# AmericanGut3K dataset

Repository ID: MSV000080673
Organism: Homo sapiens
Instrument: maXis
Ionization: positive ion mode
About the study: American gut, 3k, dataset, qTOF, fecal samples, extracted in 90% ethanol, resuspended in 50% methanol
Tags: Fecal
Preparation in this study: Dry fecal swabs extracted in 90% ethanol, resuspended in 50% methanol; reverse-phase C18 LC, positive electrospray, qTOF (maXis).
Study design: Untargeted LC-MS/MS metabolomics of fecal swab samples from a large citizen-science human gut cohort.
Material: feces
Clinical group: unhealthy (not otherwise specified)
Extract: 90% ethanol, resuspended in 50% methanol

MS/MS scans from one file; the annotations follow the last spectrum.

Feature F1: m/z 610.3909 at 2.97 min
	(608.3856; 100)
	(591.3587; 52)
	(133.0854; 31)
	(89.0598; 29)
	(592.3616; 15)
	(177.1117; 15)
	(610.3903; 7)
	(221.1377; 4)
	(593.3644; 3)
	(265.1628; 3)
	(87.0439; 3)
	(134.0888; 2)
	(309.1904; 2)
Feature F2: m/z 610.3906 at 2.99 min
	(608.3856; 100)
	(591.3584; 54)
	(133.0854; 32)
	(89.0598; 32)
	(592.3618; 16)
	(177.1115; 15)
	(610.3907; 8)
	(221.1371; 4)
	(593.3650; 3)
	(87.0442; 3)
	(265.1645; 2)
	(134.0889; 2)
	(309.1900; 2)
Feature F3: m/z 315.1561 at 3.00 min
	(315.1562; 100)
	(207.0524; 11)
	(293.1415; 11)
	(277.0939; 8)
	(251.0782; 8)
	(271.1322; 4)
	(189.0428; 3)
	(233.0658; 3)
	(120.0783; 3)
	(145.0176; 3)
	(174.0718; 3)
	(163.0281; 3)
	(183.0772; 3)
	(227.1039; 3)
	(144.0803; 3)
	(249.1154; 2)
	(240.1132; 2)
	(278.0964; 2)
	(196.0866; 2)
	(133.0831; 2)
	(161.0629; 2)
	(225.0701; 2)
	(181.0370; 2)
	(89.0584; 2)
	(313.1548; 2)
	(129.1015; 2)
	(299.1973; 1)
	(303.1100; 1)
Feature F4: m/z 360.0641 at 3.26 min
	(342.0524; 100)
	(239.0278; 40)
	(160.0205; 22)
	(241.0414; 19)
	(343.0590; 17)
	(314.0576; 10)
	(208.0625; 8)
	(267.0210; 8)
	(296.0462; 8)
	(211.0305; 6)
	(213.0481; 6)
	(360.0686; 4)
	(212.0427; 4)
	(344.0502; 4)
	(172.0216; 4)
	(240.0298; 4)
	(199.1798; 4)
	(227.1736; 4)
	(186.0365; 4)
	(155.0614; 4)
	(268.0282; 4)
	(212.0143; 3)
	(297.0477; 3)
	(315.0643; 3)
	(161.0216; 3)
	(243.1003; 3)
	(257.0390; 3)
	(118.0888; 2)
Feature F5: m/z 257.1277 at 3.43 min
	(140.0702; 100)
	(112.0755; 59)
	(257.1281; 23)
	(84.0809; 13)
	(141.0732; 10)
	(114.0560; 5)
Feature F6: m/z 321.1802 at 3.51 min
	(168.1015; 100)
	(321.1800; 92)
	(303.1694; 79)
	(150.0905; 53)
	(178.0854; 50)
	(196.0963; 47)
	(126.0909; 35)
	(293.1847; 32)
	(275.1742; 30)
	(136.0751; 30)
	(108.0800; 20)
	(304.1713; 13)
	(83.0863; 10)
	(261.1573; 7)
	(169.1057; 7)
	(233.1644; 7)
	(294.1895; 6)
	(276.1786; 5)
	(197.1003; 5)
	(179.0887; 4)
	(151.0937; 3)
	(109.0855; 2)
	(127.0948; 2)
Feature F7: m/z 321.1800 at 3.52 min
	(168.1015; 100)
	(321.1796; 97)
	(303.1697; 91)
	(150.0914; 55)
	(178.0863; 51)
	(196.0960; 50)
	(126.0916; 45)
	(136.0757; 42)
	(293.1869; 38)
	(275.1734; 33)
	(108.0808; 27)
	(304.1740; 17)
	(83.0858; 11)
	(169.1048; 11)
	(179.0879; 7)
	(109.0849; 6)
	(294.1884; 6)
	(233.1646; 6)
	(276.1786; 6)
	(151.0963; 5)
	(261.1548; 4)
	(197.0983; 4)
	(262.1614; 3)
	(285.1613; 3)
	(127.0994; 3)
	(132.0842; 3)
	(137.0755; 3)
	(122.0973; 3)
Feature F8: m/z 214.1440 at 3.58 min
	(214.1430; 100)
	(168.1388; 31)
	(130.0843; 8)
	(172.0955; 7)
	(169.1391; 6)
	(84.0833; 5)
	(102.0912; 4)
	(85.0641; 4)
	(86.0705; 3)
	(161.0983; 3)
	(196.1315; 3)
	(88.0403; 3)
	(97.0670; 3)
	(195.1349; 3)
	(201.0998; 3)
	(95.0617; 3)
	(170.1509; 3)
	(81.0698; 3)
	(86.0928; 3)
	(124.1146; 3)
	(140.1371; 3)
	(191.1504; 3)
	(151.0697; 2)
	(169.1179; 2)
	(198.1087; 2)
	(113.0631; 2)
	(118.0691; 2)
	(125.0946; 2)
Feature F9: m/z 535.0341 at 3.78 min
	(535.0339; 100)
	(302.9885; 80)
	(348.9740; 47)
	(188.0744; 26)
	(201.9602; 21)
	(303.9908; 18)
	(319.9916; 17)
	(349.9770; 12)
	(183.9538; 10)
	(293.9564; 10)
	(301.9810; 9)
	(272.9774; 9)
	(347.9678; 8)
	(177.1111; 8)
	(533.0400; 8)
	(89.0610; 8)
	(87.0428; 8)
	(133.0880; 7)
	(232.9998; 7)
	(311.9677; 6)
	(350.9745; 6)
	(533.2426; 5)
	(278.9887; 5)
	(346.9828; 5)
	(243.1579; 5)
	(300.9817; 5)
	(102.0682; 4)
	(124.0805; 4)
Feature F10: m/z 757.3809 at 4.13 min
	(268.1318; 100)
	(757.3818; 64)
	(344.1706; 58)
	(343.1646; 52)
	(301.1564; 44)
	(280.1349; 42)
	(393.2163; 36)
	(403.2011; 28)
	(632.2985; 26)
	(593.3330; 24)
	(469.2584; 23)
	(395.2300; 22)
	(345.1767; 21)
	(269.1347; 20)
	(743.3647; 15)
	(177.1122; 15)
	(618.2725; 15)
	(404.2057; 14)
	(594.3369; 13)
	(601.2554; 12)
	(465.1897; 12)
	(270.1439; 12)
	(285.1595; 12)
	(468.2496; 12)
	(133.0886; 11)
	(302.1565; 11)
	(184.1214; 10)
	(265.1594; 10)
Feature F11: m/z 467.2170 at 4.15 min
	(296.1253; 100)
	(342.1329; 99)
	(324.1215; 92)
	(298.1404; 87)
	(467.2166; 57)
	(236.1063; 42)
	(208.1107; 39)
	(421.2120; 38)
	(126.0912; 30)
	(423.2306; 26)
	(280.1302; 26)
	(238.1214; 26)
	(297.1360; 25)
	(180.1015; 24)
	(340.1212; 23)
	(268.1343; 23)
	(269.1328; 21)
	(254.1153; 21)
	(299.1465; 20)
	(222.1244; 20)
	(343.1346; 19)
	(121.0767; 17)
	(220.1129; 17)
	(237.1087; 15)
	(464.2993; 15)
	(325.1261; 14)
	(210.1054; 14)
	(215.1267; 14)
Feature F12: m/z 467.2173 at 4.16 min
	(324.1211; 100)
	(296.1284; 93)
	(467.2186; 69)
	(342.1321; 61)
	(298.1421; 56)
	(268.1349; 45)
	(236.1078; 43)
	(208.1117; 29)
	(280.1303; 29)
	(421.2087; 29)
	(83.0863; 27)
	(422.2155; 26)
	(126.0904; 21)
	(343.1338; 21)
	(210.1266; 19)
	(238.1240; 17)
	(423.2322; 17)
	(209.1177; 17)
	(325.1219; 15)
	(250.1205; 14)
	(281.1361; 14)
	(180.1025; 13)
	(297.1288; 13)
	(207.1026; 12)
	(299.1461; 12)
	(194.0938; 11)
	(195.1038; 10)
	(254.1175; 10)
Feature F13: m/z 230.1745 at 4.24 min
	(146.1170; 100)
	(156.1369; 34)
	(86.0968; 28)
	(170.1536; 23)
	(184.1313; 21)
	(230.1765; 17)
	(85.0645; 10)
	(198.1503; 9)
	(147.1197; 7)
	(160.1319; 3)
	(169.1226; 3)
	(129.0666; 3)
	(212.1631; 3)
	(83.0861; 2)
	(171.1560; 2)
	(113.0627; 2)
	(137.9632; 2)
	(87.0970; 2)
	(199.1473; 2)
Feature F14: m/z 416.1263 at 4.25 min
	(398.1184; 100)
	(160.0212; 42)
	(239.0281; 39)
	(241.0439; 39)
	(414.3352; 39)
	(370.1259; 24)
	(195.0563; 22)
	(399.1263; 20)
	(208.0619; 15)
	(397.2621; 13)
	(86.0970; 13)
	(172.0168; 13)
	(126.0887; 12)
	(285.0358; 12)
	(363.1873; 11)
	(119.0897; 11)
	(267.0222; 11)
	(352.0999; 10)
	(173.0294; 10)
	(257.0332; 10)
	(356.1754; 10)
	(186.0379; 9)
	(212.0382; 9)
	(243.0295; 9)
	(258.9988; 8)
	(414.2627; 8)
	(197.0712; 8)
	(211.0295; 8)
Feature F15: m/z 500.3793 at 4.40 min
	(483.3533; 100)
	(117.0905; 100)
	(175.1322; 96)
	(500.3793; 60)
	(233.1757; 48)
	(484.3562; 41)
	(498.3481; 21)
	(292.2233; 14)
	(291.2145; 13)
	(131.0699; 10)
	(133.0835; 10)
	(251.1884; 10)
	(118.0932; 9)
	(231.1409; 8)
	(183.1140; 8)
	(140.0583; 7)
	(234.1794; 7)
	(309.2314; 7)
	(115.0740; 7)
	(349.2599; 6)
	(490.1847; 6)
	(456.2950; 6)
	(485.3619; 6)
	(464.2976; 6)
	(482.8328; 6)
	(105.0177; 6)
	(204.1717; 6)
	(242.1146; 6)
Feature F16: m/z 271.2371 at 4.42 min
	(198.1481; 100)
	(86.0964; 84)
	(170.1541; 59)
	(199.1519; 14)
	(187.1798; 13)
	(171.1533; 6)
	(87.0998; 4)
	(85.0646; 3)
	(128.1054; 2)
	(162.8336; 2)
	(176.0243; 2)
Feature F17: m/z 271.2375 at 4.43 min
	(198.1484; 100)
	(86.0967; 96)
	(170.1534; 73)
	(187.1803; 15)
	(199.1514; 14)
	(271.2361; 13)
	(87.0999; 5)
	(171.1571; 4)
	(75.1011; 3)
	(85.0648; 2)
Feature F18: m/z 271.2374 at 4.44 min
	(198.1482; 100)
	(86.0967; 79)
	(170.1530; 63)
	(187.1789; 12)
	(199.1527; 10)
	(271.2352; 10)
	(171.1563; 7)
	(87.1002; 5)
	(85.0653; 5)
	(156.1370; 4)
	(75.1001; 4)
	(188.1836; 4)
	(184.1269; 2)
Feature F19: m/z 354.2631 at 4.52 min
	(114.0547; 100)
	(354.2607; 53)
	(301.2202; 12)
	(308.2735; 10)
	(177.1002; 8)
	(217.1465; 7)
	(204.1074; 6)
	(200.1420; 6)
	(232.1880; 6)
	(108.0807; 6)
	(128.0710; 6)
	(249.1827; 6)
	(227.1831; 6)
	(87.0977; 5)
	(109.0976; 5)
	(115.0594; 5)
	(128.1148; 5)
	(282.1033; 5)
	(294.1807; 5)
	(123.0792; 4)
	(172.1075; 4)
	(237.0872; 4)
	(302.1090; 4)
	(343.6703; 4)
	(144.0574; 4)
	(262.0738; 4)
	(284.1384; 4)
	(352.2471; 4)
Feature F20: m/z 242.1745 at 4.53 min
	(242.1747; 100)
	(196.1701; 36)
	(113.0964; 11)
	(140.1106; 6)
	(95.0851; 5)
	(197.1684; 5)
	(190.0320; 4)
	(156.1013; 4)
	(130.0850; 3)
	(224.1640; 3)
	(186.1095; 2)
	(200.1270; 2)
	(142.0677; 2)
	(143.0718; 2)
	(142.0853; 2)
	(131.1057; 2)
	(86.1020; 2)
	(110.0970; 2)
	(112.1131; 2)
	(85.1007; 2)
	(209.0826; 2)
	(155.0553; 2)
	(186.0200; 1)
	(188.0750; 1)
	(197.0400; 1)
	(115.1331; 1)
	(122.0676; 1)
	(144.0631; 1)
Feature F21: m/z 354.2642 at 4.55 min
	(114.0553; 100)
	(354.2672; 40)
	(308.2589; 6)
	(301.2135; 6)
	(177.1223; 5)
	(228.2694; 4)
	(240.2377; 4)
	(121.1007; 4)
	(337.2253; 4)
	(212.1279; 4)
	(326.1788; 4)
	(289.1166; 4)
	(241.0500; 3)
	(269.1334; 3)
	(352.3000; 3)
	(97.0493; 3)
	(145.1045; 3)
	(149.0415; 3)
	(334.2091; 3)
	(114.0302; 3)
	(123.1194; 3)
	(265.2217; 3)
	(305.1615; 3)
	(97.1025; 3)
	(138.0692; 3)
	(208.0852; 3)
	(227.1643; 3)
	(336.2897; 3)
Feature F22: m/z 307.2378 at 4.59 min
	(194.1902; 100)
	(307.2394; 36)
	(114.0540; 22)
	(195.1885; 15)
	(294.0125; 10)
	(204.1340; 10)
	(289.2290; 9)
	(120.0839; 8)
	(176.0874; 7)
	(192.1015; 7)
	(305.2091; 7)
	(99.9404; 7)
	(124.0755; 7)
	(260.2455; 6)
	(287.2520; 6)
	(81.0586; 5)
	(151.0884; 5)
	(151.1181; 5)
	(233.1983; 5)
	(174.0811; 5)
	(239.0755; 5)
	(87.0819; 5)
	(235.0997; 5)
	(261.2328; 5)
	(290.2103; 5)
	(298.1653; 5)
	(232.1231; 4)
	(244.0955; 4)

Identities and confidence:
F1 (610.3909): Unassigned.
F2 (610.3906): No confident match or formula.
F3 (315.1561): Not annotated.
F4 (360.0641): Likely formula C16H13N3O5S ([M+H]+, ion C16H14N3O5S+). Likely class: Carboxylic acids and derivatives.
Peak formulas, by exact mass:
  160.0205 C9H6NS+
  172.0216 C10H6NS+
  213.0481 C12H9N2S+
  239.0278 C13H7N2OS+
  241.0414 C13H9N2OS+
  314.0576 C15H12N3O3S+ (CH2O2 lost)
  342.0524 C16H12N3O4S+ (H2O lost)
Possible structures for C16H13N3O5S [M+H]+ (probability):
  Indolokine A8, O=C(O)CNC(=O)C1=NC(C(=O)O)=C(c2c[nH]c3ccccc23)SC1: 0.49
  none of these: 0.51
F5 (257.1277): The ion is C15H17N2O2+.
Peak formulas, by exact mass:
  84.0809 C5H10N+
  112.0755 C6H10NO+
  140.0702 C7H10NO2+
  257.1281 precursor
F6 (321.1802): The ion is C17H25N2O4+.
Peak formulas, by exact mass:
  83.0863 C6H11+
  108.0800 C7H10N+
  126.0909 C7H12NO+
  136.0751 C8H10NO+
  150.0905 C9H12NO+
  168.1015 C9H14NO2+
  178.0854 C10H12NO2+
  196.0963 C10H14NO3+
  233.1644 C14H21N2O+ (C3H4O3 lost)
  275.1742 C16H23N2O2+ (CH2O2 lost)
  293.1847 C16H25N2O3+ (CO lost)
  303.1694 C17H23N2O3+ (H2O lost)
  321.1800 precursor
F7 (321.1800): The ion is C17H25N2O4+.
Peak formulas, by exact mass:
  83.0858 C6H11+
  108.0808 C7H10N+
  126.0916 C7H12NO+
  136.0757 C8H10NO+
  150.0914 C9H12NO+
  168.1015 C9H14NO2+
  178.0863 C10H12NO2+
  196.0960 C10H14NO3+
  233.1646 C14H21N2O+ (C3H4O3 lost)
  275.1734 C16H23N2O2+ (CH2O2 lost)
  303.1697 C17H23N2O3+ (H2O lost)
  321.1796 precursor
F8 (214.1440): The ion is C11H20NO3+. Likely class: Carboxylic acids and derivatives. Confidence 0.95.
Peak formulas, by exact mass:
  81.0698 C6H9+
  85.0641 C5H9O+
  102.0912 C5H12NO+
  168.1388 C10H18NO+ (CH2O2 lost)
  172.0955 C8H14NO3+ (C3H6 lost)
  214.1430 precursor
F9 (535.0341): Unassigned.
F10 (757.3809): Unassigned.
F11 (467.2170): The ion is C26H31N2O6+. Confidence 0.95.
Peak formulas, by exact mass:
  126.0912 C7H12NO+
  180.1015 C10H14NO2+
  208.1107 C15H14N+
  215.1267 C11H19O4+
  222.1244 C13H18O3+•
  236.1063 C16H14NO+
  238.1214 C16H16NO+
  254.1153 C13H18O5+•
  269.1328 C21H17+
  280.1302 C15H20O5+•
  296.1253 C15H20O6+•
  297.1360 C18H19NO3+•
  298.1404 C15H22O6+•
  324.1215 C19H18NO4+
  342.1329 C19H20NO5+
  421.2120 C25H29N2O4+ (CH2O2 lost)
  467.2166 precursor
F12 (467.2173): The ion is C26H31N2O6+.
Peak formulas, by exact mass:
  126.0904 C7H12NO+
  194.0938 C11H14O3+•
  207.1026 C15H13N+•
  208.1117 C15H14N+
  209.1177 C12H17O3+
  210.1266 C15H16N+
  250.1205 C14H18O4+•
  254.1175 C16H16NO2+
  280.1303 C15H20O5+•
  296.1284 C18H18NO3+
  298.1421 C18H20NO3+
  324.1211 C19H18NO4+
  342.1321 C19H20NO5+
  421.2087 C25H29N2O4+ (CH2O2 lost)
  467.2186 precursor
F13 (230.1745): Likely formula C12H23NO3 ([M+H]+, ion C12H24NO3+). Likely class: Carboxylic acids and derivatives. Confidence 0.94.
Peak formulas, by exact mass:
  85.0645 C5H9O+
  86.0968 C5H12N+
  146.1170 C7H16NO2+ (C5H8O lost)
  156.1369 C9H18NO+ (C3H6O2 lost)
  170.1536 C10H20NO+ (C2H4O2 lost)
  230.1765 precursor
F14 (416.1263): No annotation.
F15 (500.3793): The ion is C24H54NO9+. Likely class: Organooxygen compounds.
Peak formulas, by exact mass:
  105.0177 C3H5O4+
  117.0905 C6H13O2+
  131.0699 C6H11O3+
  175.1322 C9H19O3+
  233.1757 C15H23NO+•
  483.3533 C24H51O9+ (NH3 lost)
  500.3793 precursor
F16 (271.2371): Likely formula C15H30N2O2 ([M+H]+, ion C15H31N2O2+). Likely class: Carboxylic acids and derivatives.
Peak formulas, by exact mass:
  86.0964 C5H12N+
  170.1541 C10H20NO+
  187.1798 C10H23N2O+ (C5H8O lost)
  198.1481 C11H20NO2+ (C4H11N lost)
F17 (271.2375): Likely formula C15H30N2O2 ([M+H]+, ion C15H31N2O2+). Likely class: Carboxylic acids and derivatives. Confidence 0.98.
Peak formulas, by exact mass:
  86.0967 C5H12N+
  170.1534 C10H20NO+
  187.1803 C10H23N2O+ (C5H8O lost)
  198.1484 C11H20NO2+ (C4H11N lost)
  271.2361 precursor
F18 (271.2374): Likely formula C15H30N2O2 ([M+H]+, ion C15H31N2O2+).
Peak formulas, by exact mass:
  85.0653 C5H9O+
  86.0967 C5H12N+
  156.1370 C9H18NO+
  170.1530 C10H20NO+
  198.1482 C11H20NO2+ (C4H11N lost)
  271.2352 precursor
F19 (354.2631): The ion is C20H36NO4+. Confidence 0.95.
Peak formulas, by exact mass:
  108.0807 C7H10N+
  114.0547 C5H8NO2+
  123.0792 C8H11O+
  128.0710 C6H10NO2+
  354.2607 precursor
Possible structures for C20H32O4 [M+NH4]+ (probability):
  Prostaglandin A1, CCCCCC(O)C=CC1C=CC(=O)C1CCCCCCC(=O)O: 0.10
  none of these: 0.90
F20 (242.1745): The ion is C13H24NO3+. Likely class: Carboxylic acids and derivatives. Confidence 0.99.
Peak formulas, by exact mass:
  85.1007 C6H13+
  95.0851 C7H11+
  110.0970 C7H12N+
  113.0964 C7H13O+
  130.0850 C6H12NO2+
  131.1057 C7H15O2+
  142.0853 C7H12NO2+
  156.1013 C8H14NO2+ (C5H10O lost)
  196.1701 C12H22NO+ (CH2O2 lost)
  200.1270 C10H18NO3+ (C3H6 lost)
  224.1640 C13H22NO2+ (H2O lost)
  242.1747 precursor
F21 (354.2642): The ion is C20H36NO4+. Confidence 0.96.
Peak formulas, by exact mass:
  114.0553 C5H8NO2+
  121.1007 C9H13+
  308.2589 C19H34NO2+ (CH2O2 lost)
F22 (307.2378): The ion is C18H31N2O2+. Confidence 0.97.
Peak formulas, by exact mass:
  114.0540 C5H8NO2+
  124.0755 C7H10NO+
  192.1015 C11H14NO2+
  194.1902 C13H24N+
  261.2328 C17H29N2+ (CH2O2 lost)
  290.2103 C18H28NO2+ (NH3 lost)
  307.2394 precursor
